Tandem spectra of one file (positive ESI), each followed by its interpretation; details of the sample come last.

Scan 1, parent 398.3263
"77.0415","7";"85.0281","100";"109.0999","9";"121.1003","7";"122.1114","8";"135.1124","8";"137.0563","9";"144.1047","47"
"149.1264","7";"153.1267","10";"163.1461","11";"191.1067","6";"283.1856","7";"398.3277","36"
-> The ion is C23H44NO4+. Likely class: Fatty Acyls. (p = 0.99). Elutes at 7.1 min.
Assigned peaks: 85.0281 C4H5O2+; 109.0999 C8H13+; 121.1003 C9H13+; 153.1267 C10H17O+; 163.1461 C12H19+; 191.1067 C12H15O2+; 398.3277 C23H44NO4+ (precursor)

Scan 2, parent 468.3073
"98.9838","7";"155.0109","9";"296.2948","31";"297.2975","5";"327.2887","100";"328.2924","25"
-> The ion is C22H47NO7P+. Likely class: Glycerophospholipids. (p = 1.00). Elutes at 6.9 min.
Assigned peaks: 98.9838 H4O4P+; 296.2948 C19H38NO+; 327.2887 C20H39O3+

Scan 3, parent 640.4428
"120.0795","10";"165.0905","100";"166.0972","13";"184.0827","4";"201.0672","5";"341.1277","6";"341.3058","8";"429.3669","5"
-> Ion C35H62NO9+, likely [M+NH4]+ of C35H58O9; structure open. This ion alone may not settle the call. (p = 0.91). Elutes at 7.5 min.
Assigned peaks: 165.0905 C10H13O2+; 184.0827 C5H14NO6+; 201.0672 C16H9+; 341.3058 C21H41O3+

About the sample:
Species: Mus musculus
Mass spectrometer: maXis
Treatment: gavage of Tyrosocholic acid
Material: duodenum
Method: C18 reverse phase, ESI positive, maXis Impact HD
Health: healthy
Extract: methanol-water (7:3)
Background: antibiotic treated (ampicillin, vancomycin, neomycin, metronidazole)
Study: Antibiotic Mice All Tissue
MassIVE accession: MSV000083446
